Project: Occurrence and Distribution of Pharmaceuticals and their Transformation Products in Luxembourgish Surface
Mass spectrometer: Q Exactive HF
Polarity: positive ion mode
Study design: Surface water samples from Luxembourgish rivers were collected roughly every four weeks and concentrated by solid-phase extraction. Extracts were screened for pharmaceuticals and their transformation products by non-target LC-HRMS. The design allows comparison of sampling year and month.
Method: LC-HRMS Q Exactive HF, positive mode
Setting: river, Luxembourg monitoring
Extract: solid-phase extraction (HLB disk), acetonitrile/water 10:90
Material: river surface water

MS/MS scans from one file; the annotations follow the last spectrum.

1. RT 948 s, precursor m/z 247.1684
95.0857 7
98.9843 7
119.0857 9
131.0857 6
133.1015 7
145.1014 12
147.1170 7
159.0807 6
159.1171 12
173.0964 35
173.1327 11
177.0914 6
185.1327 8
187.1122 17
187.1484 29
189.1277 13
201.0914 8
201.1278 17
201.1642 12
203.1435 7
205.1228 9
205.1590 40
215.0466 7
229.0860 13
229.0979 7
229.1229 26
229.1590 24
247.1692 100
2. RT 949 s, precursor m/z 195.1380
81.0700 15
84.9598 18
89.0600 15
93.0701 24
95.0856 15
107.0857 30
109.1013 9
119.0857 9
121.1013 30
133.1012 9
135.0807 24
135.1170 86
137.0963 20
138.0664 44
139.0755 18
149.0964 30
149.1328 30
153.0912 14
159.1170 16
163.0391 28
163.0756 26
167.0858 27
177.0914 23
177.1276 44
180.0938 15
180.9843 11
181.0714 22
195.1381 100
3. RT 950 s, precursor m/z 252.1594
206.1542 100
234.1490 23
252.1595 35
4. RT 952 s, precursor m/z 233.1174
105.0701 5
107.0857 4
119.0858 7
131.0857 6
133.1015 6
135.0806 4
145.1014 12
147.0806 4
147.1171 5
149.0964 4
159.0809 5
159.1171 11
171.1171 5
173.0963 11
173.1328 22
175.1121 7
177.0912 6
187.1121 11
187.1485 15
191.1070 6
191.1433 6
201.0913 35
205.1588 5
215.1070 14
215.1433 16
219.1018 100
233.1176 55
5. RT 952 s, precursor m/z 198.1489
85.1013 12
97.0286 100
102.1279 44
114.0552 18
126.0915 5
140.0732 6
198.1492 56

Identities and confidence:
1 (247.1684): Composition C16H23O2+; not identified further.
Peaks:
  95.0857: C7H11+
  119.0857: C9H11+
  131.0857: C10H11+
  133.1015: C10H13+
  145.1014: C11H13+
  147.1170: C11H15+
  159.0807: C11H11O+ (loss of C5H12O)
  159.1171: C12H15+ (loss of C4H8O2)
  173.0964: C12H13O+ (loss of C4H10O)
  173.1327: C13H17+ (loss of C3H6O2)
  177.0914: C11H13O2+ (loss of C5H10)
  185.1327: C14H17+ (loss of C2H6O2)
  187.1122: C13H15O+ (loss of C3H8O)
  187.1484: C14H19+ (loss of C2H4O2)
  189.1277: C13H17O+ (loss of C3H6O)
  201.1278: C14H17O+ (loss of C2H6O)
  201.1642: C15H21+ (loss of CH2O2)
  203.1435: C14H19O+ (loss of C2H4O)
  205.1228: C13H17O2+ (loss of C3H6)
  205.1590: C14H21O+ (loss of C2H2O)
  229.1590: C16H21O+ (loss of H2O)
  247.1692: precursor
2 (195.1380): Composition C12H19O2+; not identified further.
Peaks:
  81.0700: C6H9+
  93.0701: C7H9+
  95.0856: C7H11+
  107.0857: C8H11+ (loss of C4H8O2)
  109.1013: C8H13+ (loss of C4H6O2)
  119.0857: C9H11+ (loss of C3H8O2)
  121.1013: C9H13+ (loss of C3H6O2)
  133.1012: C10H13+ (loss of C2H6O2)
  135.0807: C9H11O+ (loss of C3H8O)
  135.1170: C10H15+ (loss of C2H4O2)
  137.0963: C9H13O+ (loss of C3H6O)
  139.0755: C8H11O2+ (loss of C4H8)
  149.0964: C10H13O+ (loss of C2H6O)
  149.1328: C11H17+ (loss of CH2O2)
  153.0912: C9H13O2+ (loss of C3H6)
  159.1170: C12H15+ (loss of 2 H2O)
  177.1276: C12H17O+ (loss of H2O)
  195.1381: precursor
3 (252.1594): C14H22NO3+; most likely C14H21NO3 as [M+H]+. No structure assigned.
Candidates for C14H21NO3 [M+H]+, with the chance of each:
  CC(C)CC(NCCc1ccc(O)cc1)C(=O)O, p=0.10
  8-(5-hydroxy-6-methyl-2-pyridinyl)octanoic acid, Cc1nc(CCCCCCCC(=O)O)ccc1O, p=0.06
  2-[(2-hydroxy-2-phenylethyl)amino]-4-methylpentanoic acid, CC(C)CC(NCC(O)c1ccccc1)C(=O)O, p=0.05
  other, p=0.79
Peaks:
  206.1542: C13H20NO+ (loss of CH2O2)
  234.1490: C14H20NO2+ (loss of H2O)
  252.1595: precursor
4 (233.1174): Composition C14H17O3+; not identified further.
Peaks:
  105.0701: C8H9+
  107.0857: C8H11+
  119.0858: C9H11+
  131.0857: C10H11+
  133.1015: C10H13+
  135.0806: C9H11O+ (loss of C5H6O2)
  145.1014: C11H13+ (loss of C3H4O3)
  147.0806: C10H11O+ (loss of C4H6O2)
  147.1171: C11H15+ (loss of C3H2O3)
  149.0964: C10H13O+ (loss of C4H4O2)
  159.0809: C11H11O+ (loss of C3H6O2)
  159.1171: C12H15+ (loss of C2H2O3)
  171.1171: C13H15+ (loss of CH2O3)
  173.0963: C12H13O+ (loss of C2H4O2)
  175.1121: C12H15O+ (loss of C2H2O2)
  177.0912: C11H13O2+ (loss of C3H4O)
  187.1121: C13H15O+ (loss of CH2O2)
  191.1070: C12H15O2+ (loss of C2H2O)
  201.0913: C13H13O2+ (loss of CH4O)
  215.1070: C14H15O2+ (loss of H2O)
  219.1018: C13H15O3+ (loss of CH2)
  233.1176: precursor
5 (198.1489): Composition C11H20NO2+; not identified further.
Peaks:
  85.1013: C6H13+
  97.0286: C5H5O2+
  102.1279: C6H16N+ (loss of C5H4O2)
  114.0552: C5H8NO2+ (loss of C6H12)
  126.0915: C7H12NO+ (loss of C4H8O)
  198.1492: precursor
